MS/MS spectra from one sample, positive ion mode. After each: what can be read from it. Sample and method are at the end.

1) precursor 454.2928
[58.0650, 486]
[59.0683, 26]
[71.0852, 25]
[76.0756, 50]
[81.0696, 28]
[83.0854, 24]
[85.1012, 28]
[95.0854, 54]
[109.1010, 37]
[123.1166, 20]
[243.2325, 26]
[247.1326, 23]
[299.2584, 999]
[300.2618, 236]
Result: Ion C21H45NO7P+, likely [M+H]+ of C21H44NO7P; structure open. RT 17.6 min.
Annotated peaks: 58.0650 C3H8N+; 76.0756 C3H10NO+; 95.0854 C7H11+; 299.2584 C18H35O3+
Ranked candidates for C21H44NO7P [M+H]+: CCC(C)CCCCCCCCCCC(=O)OCC(O)COP(=O)(O)OCCNC 0.14; CCCCCCCCCCCCCCC(=O)OCC(O)COP(=O)(O)OCCNC (in silico) 0.12; none of these 0.74

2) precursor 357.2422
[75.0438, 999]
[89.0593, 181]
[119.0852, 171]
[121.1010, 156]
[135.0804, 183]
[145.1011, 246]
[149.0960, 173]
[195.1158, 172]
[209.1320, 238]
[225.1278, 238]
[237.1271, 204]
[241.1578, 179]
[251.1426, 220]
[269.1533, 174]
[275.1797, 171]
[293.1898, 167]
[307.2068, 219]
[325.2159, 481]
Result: Ion formula C23H33O3+; adduct and structure open. RT 18.4 min.
Annotated peaks: 75.0438 C3H7O2+; 119.0852 C9H11+; 121.1010 C9H13+; 135.0804 C9H11O+; 145.1011 C11H13+; 149.0960 C10H13O+; 195.1158 C15H15+; 209.1320 C16H17+; 225.1278 C16H17O+; 241.1578 C17H21O+; 269.1533 C18H21O2+ loss of C5H12O; 275.1797 C21H23+ loss of C2H10O3; 293.1898 C21H25O+ loss of C2H8O2; 325.2159 C22H29O2+ loss of CH4O

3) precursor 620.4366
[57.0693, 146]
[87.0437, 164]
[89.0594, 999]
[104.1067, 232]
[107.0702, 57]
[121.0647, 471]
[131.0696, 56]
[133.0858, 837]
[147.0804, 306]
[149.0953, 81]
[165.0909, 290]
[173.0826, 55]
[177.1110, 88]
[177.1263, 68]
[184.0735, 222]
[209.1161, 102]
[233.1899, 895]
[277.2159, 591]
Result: Ion formula C32H62NO10+; adduct and structure open. RT 18.7 min.
Annotated peaks: 57.0693 C4H9+; 87.0437 C4H7O2+; 89.0594 C4H9O2+; 107.0702 C4H11O3+; 121.0647 C8H9O+; 131.0696 C6H11O3+; 133.0858 C6H13O3+; 147.0804 C10H11O+; 149.0953 C10H13O+; 165.0909 C10H13O2+; 177.1263 C12H17O+; 184.0735 C9H12O4+•; 233.1899 C16H25O+; 277.2159 C18H29O2+

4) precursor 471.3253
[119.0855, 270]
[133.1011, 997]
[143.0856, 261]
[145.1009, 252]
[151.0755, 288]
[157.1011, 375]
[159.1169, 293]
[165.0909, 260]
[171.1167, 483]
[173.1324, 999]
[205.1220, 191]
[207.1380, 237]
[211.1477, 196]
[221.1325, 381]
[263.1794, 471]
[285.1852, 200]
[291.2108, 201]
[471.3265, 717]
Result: Formula only (level 4): ion C33H43O2+; adduct uncertain. RT 19.3 min.
Annotated peaks: 119.0855 C9H11+; 133.1011 C10H13+; 143.0856 C11H11+; 145.1009 C11H13+; 151.0755 C9H11O2+; 157.1011 C12H13+; 159.1169 C12H15+; 165.0909 C10H13O2+; 171.1167 C13H15+; 173.1324 C13H17+; 205.1220 C13H17O2+; 207.1380 C13H19O2+; 211.1477 C16H19+; 221.1325 C17H17+; 263.1794 C20H23+; 285.1852 C19H25O2+; 291.2108 C22H27+; 471.3265 C33H43O2+ (precursor)

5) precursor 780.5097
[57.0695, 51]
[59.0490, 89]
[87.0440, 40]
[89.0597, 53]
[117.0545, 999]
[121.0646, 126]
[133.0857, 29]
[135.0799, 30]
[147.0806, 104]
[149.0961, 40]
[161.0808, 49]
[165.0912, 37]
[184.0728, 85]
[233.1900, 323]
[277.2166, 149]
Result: Ion C39H74NO14+, likely [M+NH4]+ of C39H70O14; structure open. RT 19.4 min.
Annotated peaks: 57.0695 C4H9+; 59.0490 C3H7O+; 87.0440 C4H7O2+; 89.0597 C4H9O2+; 117.0545 C5H9O3+; 121.0646 C8H9O+; 147.0806 C10H11O+; 149.0961 C10H13O+; 161.0808 C7H13O4+; 233.1900 C16H25O+; 277.2166 C18H29O2+
Ranked candidates for C39H70O14 [M+NH4]+: CCCCCCCCc1ccc(OCCOCCOCCOCCOCCOCCOCCOCCOCCOCCOCCOCC(=O)OC)cc1 0.16; COC(=O)COCCOCCOCCOCCOCCOCCOCCOCCOCCOCCOCCOc1ccc(C(C)(C)CC(C)(C)C)cc1 (in silico) 0.06; none of these 0.78

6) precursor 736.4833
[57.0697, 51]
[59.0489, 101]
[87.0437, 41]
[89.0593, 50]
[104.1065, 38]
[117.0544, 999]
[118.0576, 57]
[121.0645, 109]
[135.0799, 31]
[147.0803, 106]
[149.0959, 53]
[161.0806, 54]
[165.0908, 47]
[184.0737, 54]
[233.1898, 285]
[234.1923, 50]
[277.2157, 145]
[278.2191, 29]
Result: Ion C37H70NO13+, likely [M+NH4]+ of C37H66O13; structure open. RT 19.5 min.
Annotated peaks: 57.0697 C4H9+; 59.0489 C3H7O+; 87.0437 C4H7O2+; 89.0593 C4H9O2+; 117.0544 C5H9O3+; 121.0645 C8H9O+; 147.0803 C10H11O+; 149.0959 C10H13O+; 161.0806 C7H13O4+; 165.0908 C10H13O2+; 233.1898 C16H25O+; 277.2157 C18H29O2+
Ranked candidates for C37H66O13 [M+NH4]+: CCCCCCCCc1ccc(OCCOCCOCCOCCOCCOCCOCCOCCOCCOCCOCC(=O)OC)cc1 0.21; COC(=O)COCCOCCOCCOCCOCCOCCOCCOCCOCCOCCOc1ccc(C(C)(C)CC(C)(C)C)cc1 (in silico) 0.07; none of these 0.72

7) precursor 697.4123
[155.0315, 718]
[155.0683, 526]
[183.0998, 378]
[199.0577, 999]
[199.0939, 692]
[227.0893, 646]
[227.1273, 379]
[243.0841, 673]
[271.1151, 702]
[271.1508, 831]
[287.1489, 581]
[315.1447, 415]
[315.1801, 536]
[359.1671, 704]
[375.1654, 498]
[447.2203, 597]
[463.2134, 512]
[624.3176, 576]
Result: Ion C35H62NaO12+, likely [M+Na]+ of C35H62O12; structure open. Class: Benzene and substituted derivatives. Another ion of the same compound would help confirm this. RT 19.5 min.
Annotated peaks: 155.0315 C5H8NaO4+; 155.0683 C6H12NaO3+; 183.0998 C8H16NaO3+; 199.0577 C7H12NaO5+; 199.0939 C8H16NaO4+; 227.0893 C9H16NaO5+; 227.1273 C12H19O4+; 243.0841 C9H16NaO6+; 271.1151 C11H20NaO6+; 271.1508 C12H24NaO5+; 287.1489 C14H23O6+; 315.1801 C16H27O6+; 359.1671 C15H28NaO8+; 375.1654 C17H27O9+; 447.2203 C19H36NaO10+

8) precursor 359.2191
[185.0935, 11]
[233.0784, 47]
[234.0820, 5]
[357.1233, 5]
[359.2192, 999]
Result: Ion formula C20H32NaO4+; adduct and structure open. RT 20.5 min.
Annotated peaks: 185.0935 C11H14NaO+; 233.0784 C11H14NaO4+; 359.2192 C20H32NaO4+ (precursor)

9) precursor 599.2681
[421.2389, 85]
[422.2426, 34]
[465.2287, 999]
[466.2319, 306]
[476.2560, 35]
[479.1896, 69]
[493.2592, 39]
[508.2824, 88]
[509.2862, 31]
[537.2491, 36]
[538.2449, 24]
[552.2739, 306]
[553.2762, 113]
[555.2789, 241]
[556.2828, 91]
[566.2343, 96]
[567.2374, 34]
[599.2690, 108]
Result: Unassigned. RT 21.2 min.

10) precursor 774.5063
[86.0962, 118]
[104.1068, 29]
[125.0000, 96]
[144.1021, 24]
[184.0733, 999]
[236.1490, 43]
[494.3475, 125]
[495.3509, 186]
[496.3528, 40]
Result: PC 36:8, C44H72NO8P, [M+H]+; phosphatidylcholine by its class-specific fragments. RT 21.3 min.
Annotated peaks: 86.0962 C5H12N+; 125.0000 C2H6O4P+; 184.0733 C5H15NO4P+; 236.1490 C10H22NO5+

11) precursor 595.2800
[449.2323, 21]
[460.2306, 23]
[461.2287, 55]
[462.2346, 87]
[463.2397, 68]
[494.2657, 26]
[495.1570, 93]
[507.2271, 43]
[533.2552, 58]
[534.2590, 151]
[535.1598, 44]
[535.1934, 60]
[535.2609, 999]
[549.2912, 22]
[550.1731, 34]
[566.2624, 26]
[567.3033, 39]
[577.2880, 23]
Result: Unassigned. RT 21.3 min.

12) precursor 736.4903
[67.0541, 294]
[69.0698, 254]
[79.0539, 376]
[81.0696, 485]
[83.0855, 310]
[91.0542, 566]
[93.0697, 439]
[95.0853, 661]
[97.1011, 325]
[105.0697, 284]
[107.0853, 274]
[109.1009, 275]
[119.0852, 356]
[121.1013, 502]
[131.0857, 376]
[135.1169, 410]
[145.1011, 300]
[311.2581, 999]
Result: Ion formula C41H71NO8P+; adduct and structure open. RT 22.5 min.
Annotated peaks: 67.0541 C5H7+; 69.0698 C5H9+; 79.0539 C6H7+; 81.0696 C6H9+; 83.0855 C6H11+; 91.0542 C7H7+; 93.0697 C7H9+; 95.0853 C7H11+; 97.1011 C7H13+; 105.0697 C8H9+; 107.0853 C8H11+; 109.1009 C8H13+; 119.0852 C9H11+; 121.1013 C9H13+; 131.0857 C10H11+; 135.1169 C10H15+; 145.1011 C11H13+; 311.2581 C19H35O3+

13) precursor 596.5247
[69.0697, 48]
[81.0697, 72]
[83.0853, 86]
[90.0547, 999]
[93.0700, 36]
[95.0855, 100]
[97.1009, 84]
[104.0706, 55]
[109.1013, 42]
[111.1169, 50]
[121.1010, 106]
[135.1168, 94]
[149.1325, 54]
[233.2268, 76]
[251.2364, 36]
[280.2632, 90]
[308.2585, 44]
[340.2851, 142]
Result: Ion formula C36H70NO5+; adduct and structure open. RT 23.3 min.
Annotated peaks: 69.0697 C5H9+; 81.0697 C6H9+; 83.0853 C6H11+; 90.0547 C3H8NO2+; 95.0855 C7H11+; 97.1009 C7H13+; 104.0706 C4H10NO2+; 109.1013 C8H13+; 111.1169 C8H15+; 121.1010 C9H13+; 135.1168 C10H15+; 149.1325 C11H17+; 233.2268 C17H29+; 280.2632 C18H34NO+; 308.2585 C19H34NO2+; 340.2851 C20H38NO3+

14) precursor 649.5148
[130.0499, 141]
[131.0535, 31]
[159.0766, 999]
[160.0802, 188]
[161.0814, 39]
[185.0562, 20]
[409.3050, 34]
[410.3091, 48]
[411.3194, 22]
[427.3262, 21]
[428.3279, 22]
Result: Ion formula C38H69N2O6+; adduct and structure open. Another ion of the same compound would help confirm this. RT 23.4 min.
Annotated peaks: 130.0499 C5H8NO3+; 159.0766 C6H11N2O3+

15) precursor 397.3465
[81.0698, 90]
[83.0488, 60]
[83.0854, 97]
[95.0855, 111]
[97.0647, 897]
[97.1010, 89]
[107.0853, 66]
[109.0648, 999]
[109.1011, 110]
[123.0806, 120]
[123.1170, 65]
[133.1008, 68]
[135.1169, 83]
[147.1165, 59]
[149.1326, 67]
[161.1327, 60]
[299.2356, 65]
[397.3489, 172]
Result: Ion C28H45O+, likely [M+H]+ of C28H44O; structure open. Class: Steroids and steroid derivatives. RT 23.4 min.
Annotated peaks: 81.0698 C6H9+; 83.0488 C5H7O+; 83.0854 C6H11+; 95.0855 C7H11+; 97.0647 C6H9O+; 97.1010 C7H13+; 107.0853 C8H11+; 109.0648 C7H9O+; 109.1011 C8H13+; 123.0806 C8H11O+; 123.1170 C9H15+; 133.1008 C10H13+; 135.1169 C10H15+; 147.1165 C11H15+; 149.1326 C11H17+; 161.1327 C12H17+; 397.3489 C28H45O+ (precursor)
Ranked candidates for C28H44O [M+H]+: Ergosta-4,24(28)-dien-3-one, C=C(CCC(C)C1CCC2C3CCC4=CC(=O)CCC4(C)C3CCC12C)C(C)C 0.30; CCC(C=CCC1CCC2C3CCC4=CC(=O)CCC4(C)C3CCC12C)C(C)C 0.04; none of these 0.66

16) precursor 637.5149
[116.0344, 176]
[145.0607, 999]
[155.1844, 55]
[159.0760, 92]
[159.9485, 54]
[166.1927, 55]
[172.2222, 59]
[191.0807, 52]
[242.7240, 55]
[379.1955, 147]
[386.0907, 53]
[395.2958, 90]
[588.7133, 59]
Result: Ion formula C37H69N2O6+; adduct and structure open. Another ion of the same compound would help confirm this. RT 23.7 min.
Annotated peaks: 116.0344 C4H6NO3+; 145.0607 C5H9N2O3+; 159.0760 C6H11N2O3+; 191.0807 C10H11N2O2+

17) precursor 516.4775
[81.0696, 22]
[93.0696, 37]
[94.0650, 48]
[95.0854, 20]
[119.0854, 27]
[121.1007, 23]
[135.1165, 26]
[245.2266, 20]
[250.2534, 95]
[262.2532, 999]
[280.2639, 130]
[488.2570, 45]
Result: Ion formula C34H62NO2+; adduct and structure open. RT 23.8 min.
Annotated peaks: 94.0650 C6H8N+; 250.2534 C17H32N+; 262.2532 C18H32N+; 280.2639 C18H34NO+

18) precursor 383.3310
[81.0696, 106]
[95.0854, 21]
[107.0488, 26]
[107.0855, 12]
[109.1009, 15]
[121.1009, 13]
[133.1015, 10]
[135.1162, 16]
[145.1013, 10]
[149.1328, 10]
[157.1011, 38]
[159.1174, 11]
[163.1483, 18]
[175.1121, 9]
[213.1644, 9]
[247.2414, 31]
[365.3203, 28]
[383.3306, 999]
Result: Ion C27H43O+, likely [M+H]+ of C27H42O; structure open. Class: Steroids and steroid derivatives. RT 23.8 min.
Annotated peaks: 81.0696 C6H9+; 95.0854 C7H11+; 107.0488 C7H7O+; 107.0855 C8H11+; 109.1009 C8H13+; 121.1009 C9H13+; 133.1015 C10H13+; 135.1162 C10H15+; 145.1013 C11H13+; 149.1328 C11H17+; 157.1011 C12H13+; 159.1174 C12H15+; 163.1483 C12H19+; 175.1121 C12H15O+; 213.1644 C16H21+; 247.2414 C18H31+; 365.3203 C27H41+ loss of H2O; 383.3306 C27H43O+ (precursor)
Ranked candidates: 3,5-cholestadien-7-one, CC(C)CCCC(C)C1CCC2C3C(=O)C=C4C=CCCC4(C)C3CCC12C as [M+H]+ 0.51; CC(C)CCCC(C)C1CCC2C3=CC=C4CC(=O)CCC4(C)C3CCC21C as [M+H]+ 0.13; 7-Oxocholesterol, CC(C)CCCC(C)C1CCC2C3C(=O)C=C4CC(O)CCC4(C)C3CCC12C as [M+H-H2O]+ 0.04; CC(C)CCCC(C)C1CCC2C3C(C=O)=C4C=CCCC4(C)C3CCC12C as [M+H]+ 0.04; none of these 0.28

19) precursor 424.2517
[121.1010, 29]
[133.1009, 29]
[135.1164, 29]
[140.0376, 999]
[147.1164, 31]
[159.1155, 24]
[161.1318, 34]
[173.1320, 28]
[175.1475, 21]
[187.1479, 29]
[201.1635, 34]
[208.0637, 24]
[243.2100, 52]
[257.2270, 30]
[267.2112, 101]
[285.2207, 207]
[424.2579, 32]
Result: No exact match. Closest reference: a known compound, CC(CCC(=O)N(C)CCS(=O)(=O)O)C1CCC2C3CCC4CC(O)CCC4(C)C3CCC12C ([M+H-H2O]+ 480.3142), shifted by -56.0626 (-C4H8). That gives C23H38NO4S+. Treat the relationship as a lead only. RT 25.4 min.
Annotated peaks: 121.1010 C9H13+; 133.1009 C10H13+; 135.1164 C10H15+; 140.0376 C3H10NO3S+; 147.1164 C11H15+; 161.1318 C12H17+; 173.1320 C13H17+; 175.1475 C13H19+; 187.1479 C14H19+; 201.1635 C15H21+; 208.0637 C7H14NO4S+; 267.2112 C20H27+; 285.2207 C20H29O+

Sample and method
Source given for the study: environmental samples
Mass spectrometer: Q Exactive
Preparation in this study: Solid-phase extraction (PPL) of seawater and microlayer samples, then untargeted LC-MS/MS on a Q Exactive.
Extract: solid-phase extraction (PPL)
Material: total organic matter
Setting: seaspray mesocosm
Data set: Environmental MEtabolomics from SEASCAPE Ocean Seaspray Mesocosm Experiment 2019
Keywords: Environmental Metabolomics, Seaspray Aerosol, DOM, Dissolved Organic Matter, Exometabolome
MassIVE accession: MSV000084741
